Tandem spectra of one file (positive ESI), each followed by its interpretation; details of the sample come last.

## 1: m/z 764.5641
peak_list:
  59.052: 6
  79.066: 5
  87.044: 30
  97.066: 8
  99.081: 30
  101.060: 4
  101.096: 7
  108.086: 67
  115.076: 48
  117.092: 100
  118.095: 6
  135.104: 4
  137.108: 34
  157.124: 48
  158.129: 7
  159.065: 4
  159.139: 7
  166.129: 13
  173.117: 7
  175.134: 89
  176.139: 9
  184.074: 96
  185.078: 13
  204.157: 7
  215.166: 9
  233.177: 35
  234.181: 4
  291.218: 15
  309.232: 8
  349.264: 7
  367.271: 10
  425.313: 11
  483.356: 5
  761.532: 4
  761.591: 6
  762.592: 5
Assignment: Level 3: PC O-36:6 | C44H78NO7P | [M+H]+. Elutes at 578 s.
Peaks: 233.177 C12H25O4+; 215.166 C12H23O3+; 175.134 C9H19O3+; 173.117 C9H17O3+; 159.139 C9H19O2+; 159.065 C7H11O4+; 157.124 C9H17O2+; 117.092 C6H13O2+; 115.076 C6H11O2+; 101.096 C6H13O+; 101.060 C5H9O2+; 99.081 C6H11O+; 97.066 C6H9O+; 87.044 C4H7O2+

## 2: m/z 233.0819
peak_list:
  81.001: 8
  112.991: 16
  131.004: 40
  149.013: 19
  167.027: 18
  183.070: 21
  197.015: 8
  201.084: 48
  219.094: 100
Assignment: Unknown. Elutes at 464 s.

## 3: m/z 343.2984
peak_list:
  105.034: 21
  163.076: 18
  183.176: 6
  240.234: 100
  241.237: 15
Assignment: Ion formula C19H39N2O3+; adduct and structure open. Likely class: Carboxylic acids and derivatives. Confidence 1.00. Elutes at 312 s.
Peaks: 240.234 C15H30NO+ loss of C4H9NO2; 183.176 C12H23O+ loss of C7H16N2O2; 163.076 C10H11O2+ loss of C9H28N2O; 105.034 C7H5O+

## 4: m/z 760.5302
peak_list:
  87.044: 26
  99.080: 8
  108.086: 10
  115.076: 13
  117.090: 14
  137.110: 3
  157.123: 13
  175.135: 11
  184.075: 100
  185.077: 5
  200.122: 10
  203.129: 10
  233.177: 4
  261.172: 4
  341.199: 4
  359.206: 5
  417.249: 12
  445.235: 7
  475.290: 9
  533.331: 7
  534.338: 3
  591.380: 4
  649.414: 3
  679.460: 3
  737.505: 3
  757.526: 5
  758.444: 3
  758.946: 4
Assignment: Lipid: PC O-36:8 (C44H74NO7P, [M+H]+). Elutes at 585 s.
Peaks: 591.380 C34H56O6P+ loss of C10H19NO; 445.235 C22H38O7P+; 203.129 C10H19O4+; 175.135 C9H19O3+; 157.123 C9H17O2+; 117.090 C6H13O2+; 115.076 C6H11O2+; 99.080 C6H11O+; 87.044 C4H7O2+

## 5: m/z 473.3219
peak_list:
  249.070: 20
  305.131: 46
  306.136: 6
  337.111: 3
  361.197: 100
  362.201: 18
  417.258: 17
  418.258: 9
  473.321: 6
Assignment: Likely formula C29H45O3P ([M+H]+, ion C29H46O3P+). Likely class: Benzene and substituted derivatives. Confidence 0.94. Elutes at 559 s.
Possible structures for C29H45O3P [M+H]+ (probability): CC(C)(C)c1ccc(OP(C)(=O)Oc2ccc(C(C)(C)C)cc2C(C)(C)C)c(C(C)(C)C)c1 (0.25); bis(2,4-ditert-butylphenyl) methyl phosphite, COP(Oc1ccc(C(C)(C)C)cc1C(C)(C)C)Oc1ccc(C(C)(C)C)cc1C(C)(C)C (0.14); Cc1cc(C(C)(C)C)c(OP(O)Oc2ccc(C(C)(C)C)cc2C(C)(C)C)c(C(C)(C)C)c1 (0.11); not listed (0.50)
Peaks: 473.321 C29H46O3P+ (precursor); 417.258 C25H38O3P+ loss of C4H8; 361.197 C21H30O3P+ loss of C8H16; 305.131 C17H22O3P+ loss of C12H24

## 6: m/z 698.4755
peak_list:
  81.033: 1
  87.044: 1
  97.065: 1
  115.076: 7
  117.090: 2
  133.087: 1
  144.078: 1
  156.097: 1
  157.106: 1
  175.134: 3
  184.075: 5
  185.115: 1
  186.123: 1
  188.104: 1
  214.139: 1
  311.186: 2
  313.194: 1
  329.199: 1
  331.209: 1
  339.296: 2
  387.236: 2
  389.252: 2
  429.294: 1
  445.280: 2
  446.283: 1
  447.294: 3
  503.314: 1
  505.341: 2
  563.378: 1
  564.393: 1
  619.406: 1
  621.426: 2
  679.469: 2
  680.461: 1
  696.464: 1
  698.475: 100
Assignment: phosphatidylcholine; PC 30:4; C38H68NO8P; [M+H]+. Elutes at 549 s.
Peaks: 698.475 C38H69NO8P+ (precursor); 680.461 C38H67NO7P+ loss of H2O; 621.426 C36H62O6P+ loss of C2H7NO2; 563.378 C29H56O8P+ loss of C9H13N; 503.314 C26H48O7P+ loss of C12H21NO; 429.294 C20H46O7P+; 311.186 C17H27O5+; 175.134 C9H19O3+; 117.090 C6H13O2+; 115.076 C6H11O2+; 97.065 C6H9O+; 87.044 C4H7O2+; 81.033 C5H5O+

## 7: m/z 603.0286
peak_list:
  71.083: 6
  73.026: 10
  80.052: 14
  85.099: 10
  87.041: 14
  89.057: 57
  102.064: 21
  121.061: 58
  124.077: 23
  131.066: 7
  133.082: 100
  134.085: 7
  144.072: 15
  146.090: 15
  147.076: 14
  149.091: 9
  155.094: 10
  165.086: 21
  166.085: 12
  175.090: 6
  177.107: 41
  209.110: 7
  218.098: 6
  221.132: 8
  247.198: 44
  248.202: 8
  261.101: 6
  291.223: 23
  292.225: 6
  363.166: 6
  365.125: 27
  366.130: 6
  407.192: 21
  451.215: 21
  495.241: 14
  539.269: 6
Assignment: No annotation. Elutes at 413 s.

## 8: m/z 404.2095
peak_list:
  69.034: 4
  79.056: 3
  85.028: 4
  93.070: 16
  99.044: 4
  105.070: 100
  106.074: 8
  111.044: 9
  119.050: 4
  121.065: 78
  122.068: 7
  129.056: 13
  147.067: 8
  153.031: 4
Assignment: Likely formula C22H26O6 ([M+NH4]+, ion C22H30NO6+). Confidence 0.94. Elutes at 320 s.
Possible structures for C22H26O6 [M+NH4]+ (probability): Cc1ccc(C2OC3COC(c4ccc(C)cc4)OC3C(C(O)CO)O2)cc1 (0.47); Cc1ccc(C2OCC(C(O)C(O)C3COC(c4ccc(C)cc4)O3)O2)cc1 (0.09); Cc1ccccc1C1OC2COC(c3ccccc3C)OC2C(C(O)CO)O1 (0.04); Cc1ccc(C2OCC(C3OC(c4ccc(C)cc4)OC3C(O)CO)O2)cc1 (0.03); not listed (0.37)
Peaks: 129.056 C6H9O3+; 121.065 C8H9O+; 111.044 C6H7O2+; 105.070 C8H9+; 93.070 C7H9+

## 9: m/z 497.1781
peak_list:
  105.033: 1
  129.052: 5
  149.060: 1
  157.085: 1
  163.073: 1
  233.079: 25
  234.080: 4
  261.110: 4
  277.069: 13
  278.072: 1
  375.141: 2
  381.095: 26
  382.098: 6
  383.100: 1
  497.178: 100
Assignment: Likely formula C25H30O9 ([M+Na]+, ion C25H30NaO9+). Likely class: Benzene and substituted derivatives. Confidence 0.91. Elutes at 342 s.
Peaks: 497.178 C25H30NaO9+ (precursor); 381.095 C19H18NaO7+ loss of C6H12O2; 149.060 C9H9O2+; 129.052 C4H10NaO3+; 105.033 C7H5O+

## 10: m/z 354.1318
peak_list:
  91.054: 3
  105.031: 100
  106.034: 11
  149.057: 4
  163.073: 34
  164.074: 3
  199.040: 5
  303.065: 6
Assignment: Ion formula C18H21NNaO5+; adduct and structure open. Another ion of the same compound would help confirm this. Confidence 0.97. Elutes at 410 s.
Peaks: 199.040 C12H7O3+ loss of C6H14NNaO2; 163.073 C8H12NaO2+ loss of C10H9NO3; 105.031 C5H6NaO+

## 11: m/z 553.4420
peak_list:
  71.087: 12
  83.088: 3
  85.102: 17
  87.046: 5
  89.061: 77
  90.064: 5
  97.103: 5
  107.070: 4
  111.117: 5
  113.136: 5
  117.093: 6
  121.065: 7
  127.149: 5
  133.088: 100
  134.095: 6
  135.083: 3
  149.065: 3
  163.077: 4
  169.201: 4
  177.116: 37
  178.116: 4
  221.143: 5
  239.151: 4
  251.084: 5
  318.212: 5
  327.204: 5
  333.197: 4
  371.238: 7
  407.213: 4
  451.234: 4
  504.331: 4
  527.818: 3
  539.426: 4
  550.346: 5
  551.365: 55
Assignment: Ion formula C28H61N2O8+; adduct and structure open. Another ion of the same compound would help confirm this. Confidence 0.93. Elutes at 440 s.
Peaks: 371.238 C15H35N2O8+ loss of C13H26; 327.204 C14H31O8+; 239.151 C10H23O6+; 127.149 C9H19+; 121.065 C8H9O+; 111.117 C8H15+; 85.102 C6H13+; 71.087 C5H11+

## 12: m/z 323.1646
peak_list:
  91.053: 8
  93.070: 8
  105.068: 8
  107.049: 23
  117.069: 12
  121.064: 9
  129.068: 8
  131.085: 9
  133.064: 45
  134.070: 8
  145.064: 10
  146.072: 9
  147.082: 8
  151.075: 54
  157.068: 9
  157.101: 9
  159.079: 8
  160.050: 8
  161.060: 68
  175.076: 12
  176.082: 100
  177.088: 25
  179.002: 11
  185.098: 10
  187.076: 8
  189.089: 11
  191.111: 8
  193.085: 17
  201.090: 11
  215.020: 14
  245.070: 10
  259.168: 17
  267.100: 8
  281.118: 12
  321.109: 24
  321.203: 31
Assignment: Ion formula C21H23O3+; adduct and structure open. Confidence 0.94. Elutes at 353 s.
Peaks: 281.118 C18H17O3+ loss of C3H6; 267.100 C17H15O3+ loss of C4H8; 201.090 C13H13O2+ loss of C8H10O; 193.085 C11H13O3+ loss of C10H10; 187.076 C12H11O2+ loss of C9H12O; 185.098 C13H13O+ loss of C8H10O2; 175.076 C11H11O2+ loss of C10H12O; 161.060 C10H9O2+ loss of C11H14O; 159.079 C11H11O+ loss of C10H12O2; 157.101 C12H13+ loss of C9H10O3; 151.075 C9H11O2+ loss of C12H12O; 147.082 C10H11O+ loss of C11H12O2; 145.064 C10H9O+ loss of C11H14O2; 133.064 C9H9O+ loss of C12H14O2; 131.085 C10H11+ loss of C11H12O3; 121.064 C8H9O+; 117.069 C9H9+; 107.049 C7H7O+; 93.070 C7H9+; 91.053 C7H7+

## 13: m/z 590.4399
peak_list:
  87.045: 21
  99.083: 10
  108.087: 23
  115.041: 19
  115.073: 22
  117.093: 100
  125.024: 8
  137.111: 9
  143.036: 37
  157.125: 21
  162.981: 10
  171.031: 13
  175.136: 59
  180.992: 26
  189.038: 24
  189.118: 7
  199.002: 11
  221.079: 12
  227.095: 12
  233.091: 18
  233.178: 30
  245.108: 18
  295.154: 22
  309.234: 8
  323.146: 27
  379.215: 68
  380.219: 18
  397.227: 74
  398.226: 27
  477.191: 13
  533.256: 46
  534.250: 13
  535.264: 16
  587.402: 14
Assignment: No confident match or formula. Elutes at 501 s.

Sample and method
Organism or sample type: Homo sapiens
Acquired on: maXis
Preparation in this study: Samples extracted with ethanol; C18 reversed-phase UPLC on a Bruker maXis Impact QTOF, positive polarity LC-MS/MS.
Clinical group: healthy late preterm infant
Material: oral cavity swab
Method: C18 RP-UPLC maXis Impact positive mode
Keywords: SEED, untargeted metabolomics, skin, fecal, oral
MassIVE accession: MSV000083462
